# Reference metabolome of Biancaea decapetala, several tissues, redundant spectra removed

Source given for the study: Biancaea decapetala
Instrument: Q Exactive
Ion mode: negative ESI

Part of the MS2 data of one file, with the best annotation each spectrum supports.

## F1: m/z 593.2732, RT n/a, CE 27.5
minor [≤ 10 %]: 223.0013 [C6H8O7P-]
major [> 10 %]: 78.9590 [O3P-] 96.9696 [H2O4P-] 152.9958 [C3H6O5P-] 241.0118 [C6H10O8P-] 277.2170 [C18H29O2-] 315.0485 [C9H16O10P-] 593.2728 [C27H46O12P- precursor]
-> LPI 18:3, C27H47O12P, [M-H]-; lysophosphatidylinositol by its class-specific fragments. The chain is known only by its carbons and double bonds.

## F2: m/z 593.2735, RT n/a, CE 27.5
minor [≤ 10 %]: 197.1185 [C11H17O3-] 309.2068 [C18H29O4-] 315.0485 [C9H16O10P-] 413.2096 [C21H34O6P-]
major [> 10 %]: 78.9590 [O3P-] 96.9697 [H2O4P-] 152.9958 [C3H6O5P-] 209.1181 [C12H17O3-] 241.0117 [C6H10O8P-] 277.2172 [C18H29O2-] 593.2731 [C27H46O12P- precursor]
-> Fragments are those of a lysophosphatidylinositol. Mass fits LPI 18:3, C27H47O12P, as [M-H]-. The chain is known only by its carbons and double bonds.

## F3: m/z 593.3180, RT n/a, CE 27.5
minor [≤ 10 %]: 59.0138 [C2H3O2-] 71.0138 [C3H3O2-] 85.0294 [C4H5O2-] 129.0197 [C5H5O4-] 171.1024 [C9H15O3-] 341.2338 [C19H33O5-] 353.2331 [C20H33O5-] 372.2474 533.2913
major [> 10 %]: 61.9883 371.2436 [C20H35O6-]
-> Composition C28H49O13-; not identified further. (p = 0.94)

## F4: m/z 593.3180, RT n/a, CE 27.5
minor [≤ 10 %]: 59.0138 [C2H3O2-] 71.0138 [C3H3O2-] 85.0294 [C4H5O2-] 129.0197 [C5H5O4-] 171.1024 [C9H15O3-] 341.2338 [C19H33O5-] 353.2331 [C20H33O5-] 372.2474 533.2913
major [> 10 %]: 61.9883 371.2436 [C20H35O6-]
-> Composition C28H49O13-; not identified further. (p = 0.94)

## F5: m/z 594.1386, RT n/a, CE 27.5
minor [≤ 10 %]: 57.0344 [C3H5O-] 58.0297 [C2H4NO-] 86.0248 [C3H4NO2-] 149.0243 [C8H5O3-] 161.0244 [C9H5O3-] 165.0192 [C8H5O4-] 177.0191 [C9H5O4-] 179.0481 210.0884 [C9H12N3O3-] 456.1057 [C21H18N3O9-]
major [> 10 %]: 74.0248 [C2H4NO2-] 99.0564 [C4H7N2O-] 125.0245 [C6H5O3-] 128.0354 [C5H6NO3-] 137.0245 [C7H5O3-] 141.0014 [C6H5O2S-] 143.0462 [C5H7N2O3-] 183.0120 [C8H7O3S-] 254.0781 [C10H12N3O5-] 272.0887 [C10H14N3O6-] 321.0436 594.1358 [C25H28N3O12S- precursor]
-> Composition C25H28N3O12S-; not identified further. (p = 0.99)

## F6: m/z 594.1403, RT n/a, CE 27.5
minor [≤ 10 %]: 128.0354 [C5H6NO3-] 149.0243 [C8H5O3-] 153.0016 [C7H5O2S-] 322.0466 594.1363 [C25H28N3O12S- precursor]
major [> 10 %]: 125.0245 [C6H5O3-] 137.0245 [C7H5O3-] 141.0018 [C6H5O2S-] 143.0462 [C5H7N2O3-] 165.0017 [C8H5O2S-] 167.0350 [C8H7O4-] 180.9967 [C8H5O3S-] 183.0121 [C8H7O3S-] 272.0889 [C10H14N3O6-] 321.0436
-> Composition C25H28N3O12S-; not identified further. (p = 0.99)

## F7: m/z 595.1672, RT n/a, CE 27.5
minor [≤ 10 %]: 71.0135 [C3H3O2-] 431.0984 [C21H19O10-]
major [> 10 %]: 59.0138 [C2H3O2-] 81.0346 [C5H5O-] 83.0139 [C4H3O2-] 97.0295 [C5H5O2-] 123.0453 [C7H7O2-] 125.0245 [C6H5O3-] 137.0244 [C7H5O3-] 167.0350 [C8H7O4-] 179.0349 [C9H7O4-] 197.0455 [C9H9O5-] 209.0455 [C10H9O5-] 239.0561 [C11H11O6-] 269.0442 269.0670 [C12H13O7-] 313.0942 [C14H17O8-] 371.0770 [C19H15O8-] 401.0877 [C20H17O9-] 433.1352 [C18H25O12-] 475.1248 [C23H23O11-] 491.1192 [C23H23O12-]
-> Ion C27H31O15-, likely [M-H]- of C27H32O15; structure open. (p = 0.95)

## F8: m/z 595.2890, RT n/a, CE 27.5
minor [≤ 10 %]: 96.9697 [H2O4P-] 223.0011 [C6H8O7P-]
major [> 10 %]: 78.9590 [O3P-] 152.9958 [C3H6O5P-] 241.0118 [C6H10O8P-] 279.2328 [C18H31O2-] 315.0483 [C9H16O10P-] 595.2885 [C27H48O12P- precursor]
-> Lipid: LPI 18:2 (C27H49O12P, [M-H]-).

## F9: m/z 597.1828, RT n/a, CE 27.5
minor [≤ 10 %]: 75.0087 [C2H3O3-] 81.0345 [C5H5O-] 119.0503 [C8H7O-] 137.0608 [C8H9O2-] 139.0403 [C7H7O3-] 189.0553 [C11H9O3-] 327.0878 [C18H15O6-] 345.0984 [C18H17O7-] 459.1303 [C23H23O10-] 489.1398 [C24H25O11-]
major [> 10 %]: 61.9883 123.0453 [C7H7O2-] 125.0244 [C6H5O3-] 167.0349 [C8H7O4-] 209.0455 [C10H9O5-] 239.0558 [C11H11O6-] 315.0875 [C17H15O6-] 357.0977 [C19H17O7-] 387.1086 [C20H19O8-] 417.1190 [C21H21O9-] 477.1397 [C23H25O11-] 597.1823 [C27H33O15- precursor]
-> Composition C27H33O15-; not identified further. (p = 1.00)

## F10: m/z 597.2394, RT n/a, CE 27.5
minor [≤ 10 %]: 55.0188 [C3H3O-] 75.0087 [C2H3O3-] 85.0295 [C4H5O2-] 99.0453 [C5H7O2-] 101.0244 [C4H5O3-] 113.0245 [C5H5O3-] 165.0402 [C5H9O6-] 251.1295 [C14H19O4-] 300.0265 301.0334 302.0357
major [> 10 %]: 59.0138 [C2H3O2-] 71.0138 [C3H3O2-] 89.0245 [C3H5O3-] 121.0296 [C7H5O2-] 207.1389 [C13H19O2-] 209.0457 [C10H9O5-] 209.1182 [C12H17O3-] 225.1495 [C13H21O3-] 269.1393 [C14H21O5-] 449.2026 [C20H33O11-] 597.2395 [C25H41O16- precursor]
-> Ion C25H41O16-, likely [M-H]- of C25H42O16; structure open. (p = 0.97)

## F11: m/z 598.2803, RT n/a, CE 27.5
minor [≤ 10 %]: 58.0299 [C2H4NO-] 86.0248 [C3H4NO2-] 87.0562 [C3H7N2O-] 146.0457 [C5H8NO4-] 167.0457 [C7H7N2O3-] 177.0346 210.0880 [C9H12N3O3-] 299.0916
major [> 10 %]: 61.9883 74.0247 [C2H4NO2-] 99.0564 [C4H7N2O-] 128.0354 [C5H6NO3-] 143.0462 [C5H7N2O3-] 160.0074 [C5H6NO3S-] 179.0463 [C8H7N2O3-] 254.0778 272.0886 [C10H14N3O6-] 288.0655 [C15H12O6-•] 306.0765 [C10H16N3O6S-] 598.2820 [C28H44N3O9S- precursor]
-> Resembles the [M-H]- spectrum of 14,15-LTC4 (LMFA03020031) (CCCCCC(O)C(C=CC=CC=CCC=CCCCC(=O)O)SCC(N=C(O)CCC(N)C(=O)O)C(O)=NCC(=O)O, m/z 624.2960); the precursor differs by -C2H2. Likely C28H45N3O9S, observed as [M-H]-. Most simply C2H2 fewer, position undetermined. The link is tentative.

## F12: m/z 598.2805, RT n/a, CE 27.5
minor [≤ 10 %]: 59.0138 87.0565 [C3H7N2O-] 96.9604 135.0566 [C7H7N2O-] 146.0459 [C5H8NO4-] 469.2408 580.2693 [C28H42N3O8S- (loss of H2O)]
major [> 10 %]: 58.0298 [C2H4NO-] 61.9883 74.0247 [C2H4NO2-] 86.0249 [C3H4NO2-] 99.0564 [C4H7N2O-] 116.9283 128.0354 [C5H6NO3-] 143.0462 [C5H7N2O3-] 171.1027 179.0462 [C8H7N2O3-] 209.1180 210.0883 [C9H12N3O3-] 254.0781 [C10H12N3O5-] 272.0888 [C10H14N3O6-] 598.2814 [C28H44N3O9S- precursor]
-> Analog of LTC4 (CCCCCC=CCC=CC=CC=CC(SCC(N=C(O)CCC(N)C(=O)O)C(O)=NCC(=O)O)C(O)CCCC(=O)O); mass difference -26.0157, -C2H2. So [M-H]- of C28H45N3O9S. Treat the relationship as a lead only.

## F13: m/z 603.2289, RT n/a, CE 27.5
minor [≤ 10 %]: 59.0138 [C2H3O2-] 71.0138 [C3H3O2-] 173.0456 [C7H9O5-]
major [> 10 %]: 85.0295 [C4H5O2-] 93.0346 [C6H5O-] 191.0561 [C7H11O6-] 603.2292 [C27H39O15- precursor]
-> Ion C27H39O15-, likely [M-H]- of C27H40O15; structure open. (p = 0.96)

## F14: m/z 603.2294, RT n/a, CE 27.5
minor [≤ 10 %]: 57.0345 [C3H5O-] 71.0139 [C3H3O2-] 87.0088 [C3H3O3-] 89.0246 [C3H5O3-] 103.0037 [C3H3O4-] 111.0087 [C5H3O3-] 111.0452 [C6H7O2-] 129.0194 [C5H5O4-] 249.1125 267.1246 [C14H19O5-] 423.1657 [C21H27O9-] 429.1753 515.1756
major [> 10 %]: 59.0138 [C2H3O2-] 85.0295 [C4H5O2-] 93.0346 [C6H5O-] 173.0454 [C7H9O5-] 191.0560 [C7H11O6-] 603.2299 [C27H39O15- precursor]
-> Ion C27H39O15-, likely [M-H]- of C27H40O15; structure open. (p = 0.97)

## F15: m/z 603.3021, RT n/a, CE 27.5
minor [≤ 10 %]: 71.0138 [C3H3O2-] 83.0501 [C5H7O-] 87.0088 [C3H3O3-] 88.9880 [C2HO4-] 89.0246 [C3H5O3-] 101.0245 [C4H5O3-] 116.9288 163.1127 [C11H15O-] 171.1024 [C9H15O3-] 191.1441 [C13H19O-] 245.1906 [C17H25O-]
major [> 10 %]: 59.0138 [C2H3O2-] 61.9883 209.1183 [C12H17O3-] 227.1288 [C12H19O4-] 253.0927 [C9H17O8-] 289.1809 [C18H25O3-] 307.1913 [C18H27O4-]
-> Composition C29H47O13-; not identified further. (p = 0.95)

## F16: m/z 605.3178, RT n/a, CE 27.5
minor [≤ 10 %]: 101.0244 [C4H5O3-] 113.0242 [C5H5O3-] 161.0452 [C6H9O5-] 169.1230 [C10H17O2-] 199.1335 [C11H19O3-] 310.2103 545.2957
major [> 10 %]: 59.0138 [C2H3O2-] 61.9884 71.0137 [C3H3O2-] 89.0244 [C3H5O3-] 111.0816 [C7H11O-] 197.1182 [C11H17O3-] 211.1341 [C12H19O3-] 253.0928 [C9H17O8-] 291.1963 [C18H27O3-] 309.2071 [C18H29O4-]
-> Composition C29H49O13-; not identified further. (p = 0.97)

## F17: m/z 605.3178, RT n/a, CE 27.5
minor [≤ 10 %]: 72.9931 [C2HO3-] 113.0241 [C5H5O3-] 152.9957 161.0450 [C6H9O5-] 169.1239 [C10H17O2-] 310.2120 509.4897 545.2943
major [> 10 %]: 59.0137 [C2H3O2-] 61.9883 71.0136 [C3H3O2-] 78.9590 89.0245 [C3H5O3-] 101.0241 [C4H5O3-] 111.0815 [C7H11O-] 116.9285 197.1183 [C11H17O3-] 209.1187 [C12H17O3-] 211.1345 [C12H19O3-] 253.0929 [C9H17O8-] 291.1962 [C18H27O3-] 309.2073 [C18H29O4-]
-> Composition C29H49O13-; not identified further. (p = 0.97)

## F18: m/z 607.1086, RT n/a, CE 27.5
major [> 10 %]: 125.0245 [C6H5O3-] 137.0245 [C7H5O3-] 164.0114 167.0350 [C8H7O4-] 177.0194 [C9H5O4-] 179.0350 [C9H7O4-] 227.0347 [C13H7O4-] 255.0299 259.0243 [C13H7O6-] 260.0317 269.0452 [C15H9O5-] 273.0405 [C14H9O6-] 283.0249 297.0405 [C16H9O6-] 313.0349 315.0511 [C16H11O7-] 343.0454 355.0450 439.0669 [C22H15O10-] 469.0783 [C23H17O11-] 481.0779 [C24H17O11-] 607.1092 [C30H23O14- precursor]
-> Ion C30H23O14-, likely [M-H]- of C30H24O14; structure open. (p = 0.99).
Candidates for C30H24O14 [M-H]-, with the chance of each: Oc1cc(O)c2c(c1)OC1(c3cc(O)c(O)c(O)c3)Oc3cc(O)c4c(c3C2C1O)OC(c1cc(O)c(O)c(O)c1)C(O)C4: 0.06; Oc1cc(O)c2c(c1)OC1(c3cc(O)c(O)c(O)c3)Oc3cc4c(c(O)c3C2C1O)CC(O)C(c1cc(O)c(O)c(O)c1)O4: 0.06; none of these: 0.88

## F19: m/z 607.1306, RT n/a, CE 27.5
minor [≤ 10 %]: 57.0345 [C3H5O-] 75.0088 [C2H3O3-] 87.0087 [C3H3O3-] 95.0139 [C5H3O2-] 103.0038 [C3H3O4-] 270.0491 432.1025 445.0769
major [> 10 %]: 59.0138 [C2H3O2-] 71.0138 [C3H3O2-] 85.0295 [C4H5O2-] 99.0088 [C4H3O3-] 113.0245 [C5H5O3-] 175.0248 [C6H7O6-] 268.0376 [C15H8O5-•] 269.0454 [C15H9O5-] 431.0983 [C21H19O10-] 607.1300 [C27H27O16- precursor]
-> Composition C27H27O16-; not identified further. (p = 1.00)

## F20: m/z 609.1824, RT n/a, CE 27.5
minor [≤ 10 %]: 111.0453 [C6H7O2-] 125.0245 [C6H5O3-] 137.0242 [C7H5O3-] 155.0351 [C7H7O4-] 300.0266
major [> 10 %]: 93.0346 [C6H5O-] 119.0502 [C8H7O-] 163.0401 [C9H7O3-] 173.0454 [C7H9O5-] 337.0926 [C16H17O8-]
-> Best ion formula, uncertain: C28H33O15-. (p = 0.66)

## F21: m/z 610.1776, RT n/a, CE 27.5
minor [≤ 10 %]: 78.9590 83.0139 [C4H3O2-] 179.0349 [C9H7O4-] 386.1327
major [> 10 %]: 61.9883 123.0453 [C7H7O2-] 125.0245 [C6H5O3-] 167.0349 [C8H7O4-] 385.1292 [C21H21O7-]
-> Formula only (level 4): ion C27H32NO15-; adduct uncertain.

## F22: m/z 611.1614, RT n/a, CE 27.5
minor [≤ 10 %]: 95.0501 [C6H7O-] 99.0453 [C5H7O2-] 137.0244 [C7H5O3-] 311.0768 431.0980 [C21H19O10-] 449.1309 [C18H25O13-]
major [> 10 %]: 81.0346 [C5H5O-] 83.0138 [C4H3O2-] 97.0295 [C5H5O2-] 123.0452 [C7H7O2-] 125.0245 [C6H5O3-] 167.0350 [C8H7O4-] 179.0348 [C9H7O4-] 197.0456 [C9H9O5-] 209.0454 [C10H9O5-] 239.0561 [C11H11O6-] 269.0663 [C12H13O7-] 329.0879 [C14H17O9-] 371.0769 [C19H15O8-] 401.0874 [C20H17O9-] 491.1195 [C23H23O12-] 611.1615 [C27H31O16- precursor]
-> Ion C27H31O16-, likely [M-H]- of C27H32O16; structure open. (p = 0.99)

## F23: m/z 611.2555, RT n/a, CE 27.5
minor [≤ 10 %]: 85.0295 [C4H5O2-] 101.0244 [C4H5O3-] 113.0245 [C5H5O3-] 225.1499 [C13H21O3-] 271.0244 450.2068
major [> 10 %]: 59.0138 [C2H3O2-] 71.0138 [C3H3O2-] 89.0244 [C3H5O3-] 99.0451 [C5H7O2-] 125.0245 [C6H5O3-] 167.0349 [C8H7O4-] 207.1389 [C13H19O2-] 209.1183 [C12H17O3-] 251.1291 [C14H19O4-] 269.1394 [C14H21O5-] 300.0272 [C15H8O7-•] 301.0315 302.0327 431.1917 [C20H31O10-] 449.2027 [C20H33O11-] 611.2579 [C26H43O16- precursor]
-> Ion C26H43O16-, likely [M-H]- of C26H44O16; structure open. (p = 0.95)

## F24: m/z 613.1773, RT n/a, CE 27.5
minor [≤ 10 %]: 71.0138 [C3H3O2-] 73.0294 [C3H5O2-] 152.0115 276.0945 285.0402 [C15H9O6-] 337.0781 [C12H17O11-] 359.1150 [C19H19O7-] 377.1238 [C19H21O8-] 438.1493
major [> 10 %]: 59.0138 [C2H3O2-] 89.0245 [C3H5O3-] 131.0351 [C5H7O4-] 149.0455 [C5H9O5-] 217.0509 [C12H9O4-] 218.0582 [C12H10O4-•] 247.0974 [C14H15O4-] 275.0924 [C15H15O5-] 287.0925 [C16H15O5-] 305.1031 [C16H17O6-] 395.1340 437.1451 [C21H25O10-] 463.1241 [C22H23O11-]
-> Ion C27H33O16-, likely [M-H]- of C27H34O16; structure open. (p = 0.97)

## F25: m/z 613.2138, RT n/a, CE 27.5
minor [≤ 10 %]: 109.0298 [C6H5O2-] 153.0188 [C7H5O4-] 163.0402 [C9H7O3-] 447.1135
major [> 10 %]: 108.0217 [C6H4O2-•] 152.0115 [C7H4O4-•] 429.1033 [C18H21O12-] 613.2134 [C28H37O15- precursor]
-> Ion C28H37O15-, likely [M-H]- of C28H38O15; structure open. (p = 0.97).
Candidates for C28H38O15 [M-H]-, with the chance of each: C=CC(C)(O)CCC=C(C)C(=O)OC(=O)c1cc(OC2OC(CO)C(O)C(O)C2OC2OCC(O)(CO)C2O)ccc1O: 0.17; C=CC(C)(O)CCC=C(C)C(=O)OCC1(O)COC(OC2C(Oc3ccc(O)c(C(=O)O)c3)OC(CO)C(O)C2O)C1O (in silico): 0.09; none of these: 0.74
